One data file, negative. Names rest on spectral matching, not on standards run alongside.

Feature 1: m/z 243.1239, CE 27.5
{"msms": [[57.0344, 37, "C3H5O- loss of C9H14O4"], [59.0138, 591, "C2H3O2- loss of C10H16O3"], [71.0503, 21], [73.0293, 41, "C3H5O2- loss of C9H14O3"], [76.9584, 17], [83.0503, 23], [97.0299, 22], [97.0659, 22], [99.0088, 41, "C4H3O3- loss of C8H16O2"], [125.0976, 19], [129.0558, 22], [130.0878, 16], [137.0977, 20], [139.1130, 408, "C9H15O- loss of C3H4O4"], [163.1128, 42, "C11H15O- loss of CH4O4"], [165.0923, 22], [181.1237, 379, "C11H17O2- loss of CH2O3"], [183.1028, 535, "C10H15O3- loss of C2H4O2"], [184.1059, 21], [199.1340, 330, "C11H19O3- loss of CO2"], [201.1124, 37], [207.1022, 129, "C12H15O3- loss of 2 H2O"], [225.1134, 571, "C12H17O4- loss of H2O"], [226.1178, 26], [243.1239, 1000, "C12H19O5- (precursor)"]]}
Assignment: The ion is C12H19O5-.

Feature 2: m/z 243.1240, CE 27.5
{"msms": [[57.0346, 29], [71.0501, 55, "C4H7O- loss of C8H12O4"], [85.0045, 24], [97.0295, 72, "C5H5O2- loss of C7H14O3"], [99.0090, 317, "C4H3O3- loss of C8H16O2"], [110.0247, 32], [125.0973, 97, "C8H13O- loss of C4H6O4"], [142.0272, 33], [163.1128, 99, "C11H15O- loss of CH4O4"], [181.1233, 252, "C11H17O2- loss of CH2O3"], [199.1340, 281, "C11H19O3- loss of CO2"], [207.1028, 567, "C12H15O3- loss of 2 H2O"], [225.0916, 53], [225.1135, 1000, "C12H17O4- loss of H2O"], [243.1240, 875, "C12H19O5- (precursor)"]]}
Assignment: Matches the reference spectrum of 4-Oxododecanedioic acid. Formula C12H20O5, ion [M-H]-, structure O=C(O)CCCCCCCC(=O)CCC(=O)O. Lipid shorthand: FA 12:2;O3. A positional isomer or stereoisomer could give the same spectrum. Compound class: Organic acids and derivatives > Keto acids and derivatives. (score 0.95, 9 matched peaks).

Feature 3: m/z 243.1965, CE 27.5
{"msms": [[81.0585, 15], [99.9261, 20], [110.0246, 18], [116.9293, 22], [188.0698, 18], [195.1756, 52, "C13H23O- loss of CH4O2"], [197.1911, 707, "C13H25O- loss of CH2O2"], [198.1955, 29], [225.1864, 29, "C14H25O2- loss of H2O"], [243.1967, 1000, "C14H27O3- (precursor)"]]}
Assignment: The ion is C14H27O3-. Class: Fatty Acyls.

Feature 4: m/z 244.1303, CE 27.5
{"msms": [[58.0298, 97, "C2H4NO- loss of C8H14N2O3"], [70.0298, 33], [70.0869, 23], [73.0407, 57, "C2H5N2O- loss of C8H13NO3"], [74.0248, 219, "C2H4NO2- loss of C8H14N2O2"], [78.9591, 84], [87.0562, 20], [98.0249, 237, "C4H4NO2- loss of C6H14N2O2"], [113.0359, 332, "C4H5N2O2- loss of C6H13NO2"], [130.0875, 1000, "C6H12NO2- loss of C4H6N2O2"], [131.0912, 20], [139.0881, 25], [140.0718, 37], [141.1037, 138, "C7H13N2O- loss of C3H5NO3"], [143.1190, 165, "C7H15N2O- loss of C3H3NO3"], [165.1036, 24], [169.0985, 71, "C8H13N2O2- loss of C2H5NO2"], [182.1308, 22], [183.1141, 97, "C9H15N2O2- loss of CH3NO2"], [200.1407, 84, "C9H18N3O2- loss of CO2"], [210.0770, 46], [227.1038, 176, "C10H15N2O4- loss of NH3"], [244.1303, 456, "C10H18N3O4- (precursor)"]]}
Assignment: The ion is C10H18N3O4-. Class: Carboxylic acids and derivatives.

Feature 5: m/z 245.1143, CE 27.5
{"msms": [[59.0138, 95, "C2H3O2- loss of C8H14N2O3"], [71.0138, 163, "C3H3O2- loss of C7H14N2O3"], [72.9930, 46, "C2HO3- loss of C8H16N2O2"], [78.9590, 67], [82.0301, 32], [87.0087, 135, "C3H3O3- loss of C7H14N2O2"], [88.0404, 300, "C3H6NO2- loss of C7H11NO3"], [96.9697, 42], [102.0562, 62, "C4H8NO2- loss of C6H9NO3"], [112.0771, 49, "C6H10NO- loss of C4H7NO4"], [115.0039, 263, "C4H3O4- loss of C6H14N2O"], [115.0877, 73, "C5H11N2O- loss of C5H6O4"], [116.0718, 539, "C5H10NO2- loss of C5H7NO3"], [128.0355, 281, "C5H6NO3- loss of C5H11NO2"], [129.1035, 1000, "C6H13N2O- loss of C4H4O4"], [130.0874, 364, "C6H12NO2- loss of C4H5NO3"], [131.0823, 56, "C5H11N2O2- loss of C5H6O3"], [145.0983, 54, "C6H13N2O2- loss of C4H4O3"], [148.0438, 46], [157.1348, 146, "C8H17N2O- loss of C2O4"], [170.9704, 60], [174.9921, 119], [183.1137, 78, "C9H15N2O2- loss of CH2O3"], [184.9767, 45], [201.1246, 427, "C9H17N2O3- loss of CO2"], [227.1036, 206, "C10H15N2O4- loss of H2O"], [227.1223, 31], [245.1143, 861, "C10H17N2O5- (precursor)"]]}
Assignment: Ion C10H17N2O5-, likely [M-H]- of C10H18N2O5; structure open. Class: Carboxylic acids and derivatives.
Chance of each structure for C10H18N2O5 [M-H]-: Ile-Asp, CCC(C)C(N)C(=O)NC(CC(=O)O)C(=O)O, p=25%; Leu-Asp, CC(C)CC(N)C(=O)NC(CC(=O)O)C(=O)O, p=19%; other, p=56%

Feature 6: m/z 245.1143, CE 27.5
{"msms": [[59.0137, 212, "C2H3O2- loss of C8H14N2O3"], [71.0138, 105, "C3H3O2- loss of C7H14N2O3"], [72.9931, 645, "C2HO3- loss of C8H16N2O2"], [78.9591, 96], [87.0088, 87, "C3H3O3- loss of C7H14N2O2"], [88.0403, 163, "C3H6NO2- loss of C7H11NO3"], [102.0561, 109, "C4H8NO2- loss of C6H9NO3"], [109.0170, 84], [113.0359, 173, "C4H5N2O2- loss of C6H12O3"], [115.0039, 177, "C4H3O4- loss of C6H14N2O"], [115.0880, 159, "C5H11N2O- loss of C5H6O4"], [116.0718, 895, "C5H10NO2- loss of C5H7NO3"], [128.0356, 283, "C5H6NO3- loss of C5H11NO2"], [129.1035, 580, "C6H13N2O- loss of C4H4O4"], [130.0875, 1000, "C6H12NO2- loss of C4H5NO3"], [140.0721, 114, "C7H10NO2- loss of C3H7NO3"], [152.9597, 305], [157.1349, 221, "C8H17N2O- loss of C2O4"], [170.9701, 465], [172.9950, 254], [183.1140, 251, "C9H15N2O2- loss of CH2O3"], [201.1245, 394, "C9H17N2O3- loss of CO2"], [202.9513, 237], [202.9880, 77], [210.0775, 102, "C10H12NO4- loss of H2O + NH3"], [227.1039, 528, "C10H15N2O4- loss of H2O"], [227.1243, 74], [245.1140, 889, "C10H17N2O5- (precursor)"]]}
Assignment: Ion C10H17N2O5-, likely [M-H]- of C10H18N2O5; structure open. Class: Carboxylic acids and derivatives.
Chance of each structure for C10H18N2O5 [M-H]-: Val-Glu, CC(C)C(N)C(=O)NC(CCC(=O)O)C(=O)O, p=7%; Asp-Ile, CCC(C)C(NC(=O)C(N)CC(=O)O)C(=O)O, p=4%; aspartylleucine, CC(C)CC(NC(=O)C(N)CC(=O)O)C(=O)O, p=3%; other, p=86%

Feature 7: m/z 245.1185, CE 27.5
{"msms": [[117.0347, 249, "C8H5O- loss of C7H12O2"], [119.0504, 1000, "C8H7O- loss of C7H10O2"], [121.0299, 61, "C7H5O2- loss of C8H12O"], [123.0452, 30], [133.0302, 20], [145.0298, 411, "C9H5O2- loss of C6H12O"], [163.0403, 441, "C9H7O3- loss of C6H10"], [245.1185, 830, "C15H17O3- (precursor)"]]}
Assignment: Ion C15H17O3-, likely [M-H]- of C15H18O3; structure open. Class: Cinnamic acids and derivatives.
Chance of each structure for C15H18O3 [M-H]-: CCC=CCCOC(=O)C=Cc1ccc(O)cc1 (in silico), p=10%; other, p=90%

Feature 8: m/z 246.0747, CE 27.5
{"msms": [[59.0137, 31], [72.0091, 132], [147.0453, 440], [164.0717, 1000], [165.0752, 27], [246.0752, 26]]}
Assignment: Not annotated.

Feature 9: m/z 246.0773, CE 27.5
{"msms": [[133.0297, 288, "C8H5O2- loss of C5H7NO2"], [134.0379, 47], [137.0246, 65, "C7H5O3- loss of C6H7NO"], [139.0403, 24], [161.0246, 1000, "C9H5O3- loss of C4H7NO"], [162.0277, 21], [178.0275, 52], [246.0771, 270, "C13H12NO4- (precursor)"]]}
Assignment: Ion C13H12NO4-, likely [M-H]- of C13H13NO4; structure open. Class: Cinnamic acids and derivatives.
Chance of each structure for C13H13NO4 [M-H]-: N#CCCCOC(=O)C=Cc1ccc(O)c(O)c1 (in silico), p=21%; other, p=79%

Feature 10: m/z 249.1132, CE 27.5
{"msms": [[59.0138, 92, "C2H3O2- loss of C12H14O2"], [63.9035, 71], [73.9993, 77], [99.0452, 784, "C5H7O2- loss of C9H10O2"], [134.0379, 177, "C8H6O2-•"], [149.0610, 224, "C9H9O2- loss of C5H8O2"], [150.0690, 112, "C9H10O2-•"], [161.1339, 312, "C12H17- loss of C2O4"], [187.1133, 126, "C13H15O- loss of CH2O3"], [205.1232, 1000, "C13H17O2- loss of CO2"], [218.1188, 71], [234.1149, 114], [249.1131, 843, "C14H17O4- (precursor)"]]}
Assignment: The ion is C14H17O4-.

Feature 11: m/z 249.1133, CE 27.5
{"msms": [[61.9882, 15], [64.0515, 7], [119.9782, 8], [121.0297, 14, "C7H5O2- loss of C7H12O2"], [133.0297, 180, "C8H5O2- loss of C6H12O2"], [134.0377, 116, "C8H6O2-•"], [135.0454, 277, "C8H7O2- loss of C6H10O2"], [137.0248, 91, "C7H5O3- loss of C7H12O"], [139.0401, 34, "C7H7O3- loss of C7H10O"], [150.0313, 10], [161.0246, 292, "C9H5O3- loss of C5H12O"], [162.0276, 9], [178.0269, 25], [179.0352, 127, "C9H7O4- loss of C5H10"], [190.8523, 8], [234.1138, 10], [249.1132, 1000, "C14H17O4- (precursor)"]]}
Assignment: Ion C14H17O4-, likely [M-H]- of C14H18O4; structure open. Class: Cinnamic acids and derivatives.

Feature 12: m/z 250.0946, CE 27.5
{"msms": [[92.0256, 33], [107.0364, 52, "C4H3N4- loss of C6H9NO3"], [134.0475, 1000, "C5H4N5- loss of C5H8O3"], [135.0439, 30], [160.0631, 112, "C7H6N5- loss of C3H6O3"], [179.0352, 28], [250.0947, 259, "C10H12N5O3- (precursor)"]]}
Assignment: Ion C10H12N5O3-, likely [M-H]- of C10H13N5O3; structure open.
Chance of each structure for C10H13N5O3 [M-H]-: Deoxyadenosine, Nc1ncnc2c1ncn2C1CC(O)C(CO)O1, p=17%; 5'-deoxyadenosine, CC1OC(n2cnc3c(N)ncnc32)C(O)C1O, p=5%; cordycepin, Nc1ncnc2c1ncn2C1OC(CO)CC1O, p=4%; other, p=74%

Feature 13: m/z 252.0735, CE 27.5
{"msms": [[79.9575, 1000], [188.1121, 92, "C9H18NOS- loss of O2S"], [252.0737, 339, "C9H18NO3S2- (precursor)"]]}
Assignment: Ion C9H18NO3S2-, likely [M-H]- of C9H19NO3S2; structure open.

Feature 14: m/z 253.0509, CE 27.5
{"msms": [[59.0276, 8], [61.9882, 9], [63.0240, 87, "C5H3- loss of C10H6O4"], [65.0033, 44, "C4HO- loss of C11H8O3"], [107.0138, 38], [119.0501, 21], [143.0502, 55], [145.0297, 30, "C9H5O2- loss of C6H4O2"], [151.0044, 11], [152.9171, 12], [161.1662, 8], [165.0704, 15, "C13H9- loss of C2O4"], [165.1287, 10], [170.8833, 21], [181.0656, 14, "C13H9O- loss of C2O3"], [185.0615, 13], [209.0613, 32, "C14H9O2- loss of CO2"], [209.1546, 17], [217.8498, 13], [253.0508, 1000, "C15H9O4- (precursor)"]]}
Assignment: Tentative: Chrysin (C15H10O4, [M-H]-), O=c1cc(-c2ccccc2)oc2cc(O)cc(O)c12, or a close isomer. Belongs to Phenylpropanoids and polyketides > Flavonoids. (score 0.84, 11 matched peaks).

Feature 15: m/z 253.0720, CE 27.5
{"msms": [[59.0138, 57, "C2H3O2- loss of C10H10O4"], [93.0347, 127, "C6H5O- loss of C6H8O5"], [104.0356, 58], [108.0218, 185, "C6H4O2-•"], [109.0296, 201, "C6H5O2- loss of C6H8O4"], [119.0504, 95, "C8H7O- loss of C4H6O5"], [121.0299, 37], [131.0501, 32], [133.0297, 468, "C8H5O2- loss of C4H8O4"], [134.0381, 57], [135.0454, 602, "C8H7O2- loss of C4H6O4"], [138.0689, 59], [143.0504, 58, "C10H7O- loss of C2H6O5"], [145.0295, 53, "C9H5O2- loss of C3H8O4"], [146.0374, 125, "C9H6O2-•"], [147.0453, 237, "C9H7O2- loss of C3H6O4"], [151.0773, 48, "C9H11O2- loss of C3H2O4"], [153.0919, 59, "C9H13O2- loss of C3O4"], [159.0449, 46, "C10H7O2- loss of C2H6O4"], [161.0246, 1000, "C9H5O3- loss of C3H8O3"], [179.0354, 166, "C9H7O4- loss of C3H6O2"], [191.1079, 122], [209.0606, 33], [223.0769, 39], [235.0770, 61], [238.0633, 81], [251.0718, 73], [253.0718, 716, "C12H13O6- (precursor)"]]}
Assignment: The ion is C12H13O6-.

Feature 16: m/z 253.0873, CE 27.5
{"msms": [[93.0347, 208, "C6H5O- loss of C10H8O2"], [108.0218, 368, "C6H4O2-•"], [109.0297, 435, "C6H5O2- loss of C10H8O"], [117.0349, 35, "C8H5O- loss of C8H8O2"], [119.0504, 181, "C8H7O- loss of C8H6O2"], [131.0503, 38, "C9H7O- loss of C7H6O2"], [133.0297, 116, "C8H5O2- loss of C8H8O"], [135.0453, 34, "C8H7O2- loss of C8H6O"], [143.0506, 96, "C10H7O- loss of C6H6O2"], [145.0294, 53, "C9H5O2- loss of C7H8O"], [146.0374, 127, "C9H6O2-•"], [147.0453, 242, "C9H7O2- loss of C7H6O"], [149.0970, 41], [159.0451, 85, "C10H7O2- loss of C6H6O"], [161.0248, 32, "C9H5O3- loss of C7H8"], [183.0818, 35, "C13H11O- loss of C3H2O2"], [207.0818, 43, "C15H11O- loss of CH2O2"], [209.0612, 39, "C14H9O2- loss of C2H4O"], [210.0685, 33], [211.0765, 83, "C14H11O2- loss of C2H2O"], [223.0769, 69, "C15H11O2- loss of CH2O"], [225.0918, 73, "C15H13O2- loss of CO"], [234.0685, 42], [235.0765, 89, "C16H11O2- loss of H2O"], [237.0558, 37, "C15H9O3- loss of CH4"], [238.0637, 87, "C15H10O3-•"], [251.0715, 105], [253.0875, 1000, "C16H13O3- (precursor)"]]}
Assignment: The ion is C16H13O3-.

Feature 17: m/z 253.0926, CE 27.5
{"msms": [[55.0187, 22], [58.0059, 43], [59.0138, 1000, "C2H3O2- loss of C7H14O6"], [71.0139, 703, "C3H3O2- loss of C6H14O6"], [72.9930, 69, "C2HO3- loss of C7H16O5"], [73.0295, 94, "C3H5O2- loss of C6H12O6"], [83.0139, 93, "C4H3O2- loss of C5H14O6"], [85.0295, 139, "C4H5O2- loss of C5H12O6"], [87.0089, 113, "C3H3O3- loss of C6H14O5"], [89.0245, 665, "C3H5O3- loss of C6H12O5"], [91.0400, 39], [95.0138, 64, "C5H3O2- loss of C4H14O6"], [97.0300, 40, "C5H5O2- loss of C4H12O6"], [99.0087, 25], [101.0245, 743, "C4H5O3- loss of C5H12O5"], [113.0246, 362, "C5H5O3- loss of C4H12O5"], [119.0352, 184, "C4H7O4- loss of C5H10O4"], [121.0293, 28], [125.0245, 21], [129.9476, 21], [131.0350, 42, "C5H7O4- loss of C4H10O4"], [143.0350, 64, "C6H7O4- loss of C3H10O4"], [149.0457, 28], [161.0456, 307, "C6H9O5- loss of C3H8O3"], [179.0563, 116, "C6H11O6- loss of C3H6O2"], [253.0930, 864, "C9H17O8- (precursor)"]]}
Assignment: The ion is C9H17O8-. Class: Glycerolipids.

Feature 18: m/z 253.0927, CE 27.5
{"msms": [[57.0343, 37], [58.0059, 53], [59.0138, 1000, "C2H3O2- loss of C7H14O6"], [71.0139, 772, "C3H3O2- loss of C6H14O6"], [72.9930, 50, "C2HO3- loss of C7H16O5"], [73.0293, 91, "C3H5O2- loss of C6H12O6"], [83.0140, 95, "C4H3O2- loss of C5H14O6"], [85.0295, 204, "C4H5O2- loss of C5H12O6"], [87.0087, 72, "C3H3O3- loss of C6H14O5"], [89.0245, 681, "C3H5O3- loss of C6H12O5"], [91.0401, 45, "C3H7O3- loss of C6H10O5"], [95.0140, 65, "C5H3O2- loss of C4H14O6"], [99.0086, 39], [101.0245, 803, "C4H5O3- loss of C5H12O5"], [113.0246, 348, "C5H5O3- loss of C4H12O5"], [119.0352, 195, "C4H7O4- loss of C5H10O4"], [125.0249, 33], [131.0348, 44, "C5H7O4- loss of C4H10O4"], [143.0350, 78, "C6H7O4- loss of C3H10O4"], [161.0456, 235, "C6H9O5- loss of C3H8O3"], [163.9307, 30], [179.0564, 114, "C6H11O6- loss of C3H6O2"], [253.0929, 823, "C9H17O8- (precursor)"]]}
Assignment: The ion is C9H17O8-. Class: Glycerolipids.

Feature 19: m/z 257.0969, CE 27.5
{"msms": [[74.0248, 955, "C2H4NO2- loss of C9H13NOS"], [95.0504, 48, "C6H7O- loss of C5H10N2O2S"], [97.0411, 44, "C4H5N2O- loss of C7H12O2S"], [97.0661, 87, "C6H9O- loss of C5H8N2O2S"], [109.0409, 75, "C5H5N2O- loss of C6H12O2S"], [110.0975, 231, "C7H12N- loss of C4H5NO3S"], [111.0565, 245, "C5H7N2O- loss of C6H10O2S"], [122.0976, 89, "C8H12N- loss of C3H5NO3S"], [138.0435, 42], [150.0921, 49, "C9H12NO- loss of C2H5NO2S"], [164.0959, 62], [167.1187, 42, "C9H15N2O- loss of C2H2O2S"], [179.1191, 1000, "C10H15N2O- loss of CH2O2S"], [211.1090, 316, "C10H15N2O3- loss of CH2S"], [213.1297, 34], [218.7477, 30], [223.1094, 303, "C11H15N2O3- loss of H2S"], [257.0963, 94, "C11H17N2O3S- (precursor)"]]}
Assignment: Ion C11H17N2O3S-, likely [M-H]- of C11H18N2O3S; structure open. Class: Carboxylic acids and derivatives.

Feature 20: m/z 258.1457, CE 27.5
{"msms": [[58.0299, 38, "C2H4NO-"], [59.0138, 80, "C2H3O2- loss of C9H17N3O2"], [61.9882, 67], [65.0251, 32, "CH5O3- loss of C10H15N3O"], [70.0298, 77, "C3H4NO- loss of C8H16N2O3"], [70.8969, 39], [74.0248, 159, "C2H4NO2- loss of C9H16N2O2"], [78.9591, 299], [87.0564, 133, "C3H7N2O- loss of C8H13NO3"], [88.0405, 413, "C3H6NO2- loss of C8H14N2O2"], [96.9697, 194], [101.0720, 113, "C4H9N2O- loss of C7H11NO3"], [110.9259, 32], [130.0874, 559, "C6H12NO2- loss of C5H8N2O2"], [141.1034, 43, "C7H13N2O- loss of C4H7NO3"], [143.1192, 83, "C7H15N2O- loss of C4H5NO3"], [145.0987, 51, "C6H13N2O2- loss of C5H7NO2"], [165.9310, 44], [169.0983, 80, "C8H13N2O2- loss of C3H7NO2"], [171.1505, 46, "C9H19N2O- loss of C2HNO3"], [183.1150, 36, "C9H15N2O2- loss of C2H5NO2"], [196.1453, 58, "C10H18N3O- loss of CH2O3"], [197.1298, 126, "C10H17N2O2- loss of CH3NO2"], [214.1563, 111, "C10H20N3O2- loss of CO2"], [214.1929, 87], [241.1192, 100, "C11H17N2O4- loss of NH3"], [258.1458, 1000, "C11H20N3O4- (precursor)"]]}
Assignment: The ion is C11H20N3O4-.
